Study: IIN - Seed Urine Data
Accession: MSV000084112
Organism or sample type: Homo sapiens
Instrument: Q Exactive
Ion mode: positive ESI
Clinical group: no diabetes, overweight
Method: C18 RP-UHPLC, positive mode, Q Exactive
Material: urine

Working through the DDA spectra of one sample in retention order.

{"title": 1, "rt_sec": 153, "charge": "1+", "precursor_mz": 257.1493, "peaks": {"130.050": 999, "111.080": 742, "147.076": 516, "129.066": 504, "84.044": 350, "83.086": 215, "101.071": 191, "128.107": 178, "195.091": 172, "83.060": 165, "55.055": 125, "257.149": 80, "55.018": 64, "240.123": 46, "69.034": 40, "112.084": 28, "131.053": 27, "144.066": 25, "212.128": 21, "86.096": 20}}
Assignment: Ion C12H21N2O4+, likely [M+H]+ of C12H20N2O4; structure open. Likely class: Carboxylic acids and derivatives.
Ranked candidates for C12H20N2O4 [M+H]+: N(2)-[(2E)-3-methylhex-2-enoyl]-glutamine, CCCC(C)=CC(=O)NC(CCC(N)=O)C(=O)O (0.17) | 5-amino-2-(hept-2-enoylamino)-5-oxopentanoic acid, CCCCC=CC(=O)NC(CCC(N)=O)C(=O)O (in silico) (0.06) | something else (0.77)
Annotated peaks: 55.018 C3H3O+ | 55.055 C4H7+ | 69.034 C4H5O+ | 83.060 C4H7N2+ | 83.086 C6H11+ | 84.044 C4H6NO+ | 101.071 C4H9N2O+ | 111.080 C7H11O+ | 128.107 C7H14NO+ | 129.066 C5H9N2O2+ | 130.050 C5H8NO3+ | 147.076 C5H11N2O3+ | 240.123 C12H18NO4+ (loss of NH3) | 257.149 C12H21N2O4+ precursor

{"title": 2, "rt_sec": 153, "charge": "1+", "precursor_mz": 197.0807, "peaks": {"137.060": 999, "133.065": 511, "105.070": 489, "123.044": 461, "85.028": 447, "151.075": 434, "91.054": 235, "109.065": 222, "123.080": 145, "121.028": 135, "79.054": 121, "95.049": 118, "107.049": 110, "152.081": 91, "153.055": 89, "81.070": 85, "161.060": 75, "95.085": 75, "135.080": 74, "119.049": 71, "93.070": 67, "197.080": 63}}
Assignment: Ion formula C10H13O4+; adduct and structure open.
Annotated peaks: 79.054 C6H7+ | 81.070 C6H9+ | 85.028 C4H5O2+ | 91.054 C7H7+ | 93.070 C7H9+ | 95.049 C6H7O+ | 95.085 C7H11+ | 105.070 C8H9+ (loss of C2H4O4) | 107.049 C7H7O+ (loss of C3H6O3) | 109.065 C7H9O+ (loss of C3H4O3) | 119.049 C8H7O+ (loss of C2H6O3) | 121.028 C7H5O2+ (loss of C3H8O2) | 123.044 C7H7O2+ (loss of C3H6O2) | 123.080 C8H11O+ (loss of C2H2O3) | 133.065 C9H9O+ (loss of CH2O2 + H2O) | 135.080 C9H11O+ (loss of CH2O3) | 137.060 C8H9O2+ (loss of C2H4O2) | 151.075 C9H11O2+ (loss of CH2O2) | 153.055 C8H9O3+ (loss of C2H4O) | 161.060 C10H9O2+ (loss of 2 H2O) | 197.080 C10H13O4+ precursor

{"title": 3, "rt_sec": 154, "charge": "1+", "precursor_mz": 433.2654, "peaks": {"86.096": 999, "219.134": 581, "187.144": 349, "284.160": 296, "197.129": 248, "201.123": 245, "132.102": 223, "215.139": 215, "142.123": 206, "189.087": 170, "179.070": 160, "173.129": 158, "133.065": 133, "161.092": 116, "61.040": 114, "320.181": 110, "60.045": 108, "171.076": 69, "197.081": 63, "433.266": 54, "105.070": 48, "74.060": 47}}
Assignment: Ion C19H37N4O7+, likely [M+H]+ of C19H36N4O7; structure open. Likely class: Polypeptides.
Annotated peaks: 60.045 C2H6NO+ | 74.060 C3H8NO+ | 86.096 C5H12N+ | 105.070 C8H9+ | 132.102 C6H14NO2+ | 133.065 C9H9O+ | 142.123 C8H16NO+ | 161.092 C6H13N2O3+ | 171.076 C7H11N2O3+ | 173.129 C8H17N2O2+ | 179.070 C10H11O3+ | 187.144 C9H19N2O2+ | 189.087 C7H13N2O4+ | 197.081 C10H13O4+ | 197.129 C10H17N2O2+ | 201.123 C9H17N2O3+ | 215.139 C10H19N2O3+ | 219.134 C9H19N2O4+ | 284.160 C13H22N3O4+ | 320.181 C13H26N3O6+ | 433.266 C19H37N4O7+ precursor

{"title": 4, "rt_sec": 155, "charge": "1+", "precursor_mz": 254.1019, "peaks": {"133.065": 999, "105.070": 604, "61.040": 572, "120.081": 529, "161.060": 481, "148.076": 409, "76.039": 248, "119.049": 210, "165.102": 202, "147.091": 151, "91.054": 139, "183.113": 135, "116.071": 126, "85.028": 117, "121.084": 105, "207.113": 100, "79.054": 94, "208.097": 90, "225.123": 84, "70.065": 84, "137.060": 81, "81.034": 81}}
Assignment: Ion formula C12H16NO5+; adduct and structure open.
Annotated peaks: 70.065 C4H8N+ | 76.039 C2H6NO2+ | 79.054 C6H7+ | 81.034 C5H5O+ | 85.028 C4H5O2+ | 91.054 C7H7+ | 105.070 C8H9+ | 116.071 C5H10NO2+ | 119.049 C8H7O+ | 120.081 C8H10N+ | 133.065 C9H9O+ | 137.060 C8H9O2+ | 148.076 C9H10NO+ | 161.060 C10H9O2+ (loss of C2H7NO3) | 208.097 C11H14NO3+ (loss of CH2O2)

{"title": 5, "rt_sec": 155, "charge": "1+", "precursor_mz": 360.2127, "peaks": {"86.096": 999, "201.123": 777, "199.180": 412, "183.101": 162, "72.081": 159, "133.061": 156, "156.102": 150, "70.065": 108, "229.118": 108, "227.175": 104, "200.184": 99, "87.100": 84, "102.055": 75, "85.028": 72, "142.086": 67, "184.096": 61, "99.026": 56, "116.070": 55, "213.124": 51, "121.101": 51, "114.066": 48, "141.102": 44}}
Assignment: Ion C16H30N3O6+, likely [M+H]+ of C16H29N3O6; structure open.
Annotated peaks: 70.065 C4H8N+ | 72.081 C4H10N+ | 85.028 C4H5O2+ | 86.096 C5H12N+ | 102.055 C4H8NO2+ | 114.066 C4H8N3O+ | 116.070 C5H10NO2+ | 121.101 C9H13+ | 133.061 C4H9N2O3+ | 141.102 C7H13N2O+ | 142.086 C7H12NO2+ | 156.102 C8H14NO2+ | 199.180 C11H23N2O+ | 201.123 C9H17N2O3+ | 213.124 C10H17N2O3+ | 227.175 C12H23N2O2+ | 229.118 C10H17N2O4+

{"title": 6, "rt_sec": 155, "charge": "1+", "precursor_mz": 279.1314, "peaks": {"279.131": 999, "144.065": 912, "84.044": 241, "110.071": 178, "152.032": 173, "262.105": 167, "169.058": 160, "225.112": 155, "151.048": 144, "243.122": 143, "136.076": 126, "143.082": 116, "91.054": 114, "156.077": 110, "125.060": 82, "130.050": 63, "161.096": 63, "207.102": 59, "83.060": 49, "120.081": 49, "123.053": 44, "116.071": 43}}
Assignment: Ion C12H20N2NaO4+, likely [M+Na]+ of C12H20N2O4; structure open. Likely class: Carboxylic acids and derivatives.
Annotated peaks: 83.060 C4H7N2+ | 84.044 C4H6NO+ | 91.054 C7H7+ | 116.071 C5H10NO2+ | 120.081 C8H10N+ | 123.053 C4H8N2NaO+ | 125.060 C7H9O2+ | 130.050 C5H8NO3+ | 136.076 C8H10NO+ | 143.082 C6H11N2O2+ | 144.065 C6H10NO3+ | 151.048 C5H8N2NaO2+ | 152.032 C5H7NNaO3+ | 161.096 C11H13O+ | 169.058 C5H10N2NaO3+ | 207.102 C12H15O3+ (loss of H5N2NaO) | 225.112 C12H17O4+ (loss of H3N2Na) | 262.105 C12H17NNaO4+ (loss of NH3) | 279.131 C12H20N2NaO4+ precursor

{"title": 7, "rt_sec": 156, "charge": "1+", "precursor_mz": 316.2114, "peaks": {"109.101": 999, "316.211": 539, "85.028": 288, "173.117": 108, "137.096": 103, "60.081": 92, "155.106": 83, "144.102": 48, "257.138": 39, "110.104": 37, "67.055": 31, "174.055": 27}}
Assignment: Ion formula C16H30NO5+; adduct and structure open. Likely class: Fatty Acyls.
Annotated peaks: 60.081 C3H10N+ | 85.028 C4H5O2+ | 109.101 C8H13+ | 137.096 C9H13O+ | 144.102 C7H14NO2+ | 155.106 C9H15O2+ | 173.117 C9H17O3+ | 316.211 C16H30NO5+ precursor

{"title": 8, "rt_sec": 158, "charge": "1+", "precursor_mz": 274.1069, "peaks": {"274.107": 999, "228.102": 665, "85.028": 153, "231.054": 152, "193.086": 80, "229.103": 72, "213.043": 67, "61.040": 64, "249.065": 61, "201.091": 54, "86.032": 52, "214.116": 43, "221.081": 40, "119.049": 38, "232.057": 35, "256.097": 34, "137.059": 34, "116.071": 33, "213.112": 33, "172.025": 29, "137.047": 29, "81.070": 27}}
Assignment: Ion C15H16NO4+, likely [M+H]+ of C15H15NO4; structure open.
Annotated peaks: 81.070 C6H9+ | 85.028 C4H5O2+ | 116.071 C5H10NO2+ | 119.049 C8H7O+ | 137.059 C8H9O2+ | 193.086 C11H13O3+ (loss of C4H3NO) | 201.091 C13H13O2+ (loss of C2H3NO2) | 221.081 C12H13O4+ (loss of C3H3N) | 228.102 C14H14NO2+ (loss of CH2O2) | 231.054 C12H9NO4+• | 256.097 C15H14NO3+ (loss of H2O) | 274.107 C15H16NO4+ precursor

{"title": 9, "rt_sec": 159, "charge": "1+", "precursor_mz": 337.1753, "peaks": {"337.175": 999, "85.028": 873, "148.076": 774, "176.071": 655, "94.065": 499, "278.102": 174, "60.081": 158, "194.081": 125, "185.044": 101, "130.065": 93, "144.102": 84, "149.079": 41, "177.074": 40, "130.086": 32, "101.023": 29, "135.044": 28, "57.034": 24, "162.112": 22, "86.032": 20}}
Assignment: Ion C17H25N2O5+, likely [M+H]+ of C17H24N2O5; structure open.
Ranked candidates for C17H24N2O5 [M+H]+: C[N+](C)(C)CC(CC(=O)[O-])OC(=O)CCC(=O)Nc1ccccc1 (in silico) (0.22) | something else (0.78)
Annotated peaks: 60.081 C3H10N+ | 85.028 C4H5O2+ | 94.065 C6H8N+ | 130.065 C9H8N+ | 144.102 C7H14NO2+ | 148.076 C9H10NO+ | 176.071 C10H10NO2+ | 185.044 C8H9O5+ | 194.081 C10H12NO3+ | 278.102 C14H16NO5+ (loss of C3H9N) | 337.175 C17H25N2O5+ precursor

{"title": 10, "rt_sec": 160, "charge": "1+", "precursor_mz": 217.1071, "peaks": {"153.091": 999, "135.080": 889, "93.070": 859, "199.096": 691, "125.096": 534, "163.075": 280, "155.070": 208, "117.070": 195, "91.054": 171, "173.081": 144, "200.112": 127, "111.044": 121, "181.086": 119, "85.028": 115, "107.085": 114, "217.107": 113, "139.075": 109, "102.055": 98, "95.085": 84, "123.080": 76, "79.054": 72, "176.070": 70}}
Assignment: Ion C10H17O5+, likely [M+H]+ of C10H16O5; structure open.
Annotated peaks: 79.054 C6H7+ | 85.028 C4H5O2+ | 91.054 C7H7+ | 93.070 C7H9+ | 95.085 C7H11+ | 107.085 C8H11+ | 111.044 C6H7O2+ | 117.070 C9H9+ | 123.080 C8H11O+ (loss of C2H6O4) | 125.096 C8H13O+ (loss of C2H4O4) | 135.080 C9H11O+ (loss of CH6O4) | 139.075 C8H11O2+ (loss of C2H6O3) | 153.091 C9H13O2+ (loss of CH2O2 + H2O) | 155.070 C8H11O3+ (loss of C2H6O2) | 163.075 C10H11O2+ (loss of 3 H2O) | 173.081 C8H13O4+ (loss of C2H4O) | 181.086 C10H13O3+ (loss of 2 H2O) | 199.096 C10H15O4+ (loss of H2O) | 217.107 C10H17O5+ precursor

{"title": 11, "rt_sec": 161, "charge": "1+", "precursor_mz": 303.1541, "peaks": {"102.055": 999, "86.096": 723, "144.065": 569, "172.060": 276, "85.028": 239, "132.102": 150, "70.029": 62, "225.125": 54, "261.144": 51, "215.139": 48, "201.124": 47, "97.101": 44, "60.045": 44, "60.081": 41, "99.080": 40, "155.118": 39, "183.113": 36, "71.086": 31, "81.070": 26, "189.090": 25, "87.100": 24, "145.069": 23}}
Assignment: Ion C13H23N2O6+, likely [M+H]+ of C13H22N2O6; structure open. Likely class: Carboxylic acids and derivatives.
Annotated peaks: 60.045 C2H6NO+ | 60.081 C3H10N+ | 70.029 C3H4NO+ | 85.028 C4H5O2+ | 86.096 C5H12N+ | 97.101 C7H13+ | 102.055 C4H8NO2+ | 132.102 C6H14NO2+ | 144.065 C6H10NO3+ | 172.060 C7H10NO4+ | 201.124 C9H17N2O3+ | 215.139 C10H19N2O3+ (loss of C3H4O3) | 261.144 C11H21N2O5+ (loss of C2H2O)

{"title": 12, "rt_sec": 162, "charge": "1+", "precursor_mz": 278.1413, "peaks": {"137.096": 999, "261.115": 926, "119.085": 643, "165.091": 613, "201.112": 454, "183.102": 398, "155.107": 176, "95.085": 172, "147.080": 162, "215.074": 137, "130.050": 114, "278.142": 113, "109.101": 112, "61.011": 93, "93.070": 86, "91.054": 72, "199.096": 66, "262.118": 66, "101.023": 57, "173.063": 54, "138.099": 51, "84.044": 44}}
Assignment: Ion formula C12H24NO4S+; adduct and structure open.
Annotated peaks: 61.011 C2H5S+ | 91.054 C7H7+ | 93.070 C7H9+ | 95.085 C7H11+ | 101.023 C4H5O3+ | 109.101 C8H13+ | 119.085 C9H11+ | 137.096 C9H13O+ | 147.080 C10H11O+ | 155.107 C9H15O2+ | 165.091 C10H13O2+ | 173.063 C8H13O2S+ | 183.102 C10H15O3+ (loss of C2H9NOS) | 199.096 C10H15O4+ (loss of C2H9NS) | 201.112 C10H17O4+ (loss of C2H7NS) | 215.074 C10H15O3S+ (loss of C2H9NO) | 261.115 C12H21O4S+ (loss of NH3) | 278.142 C12H24NO4S+ precursor
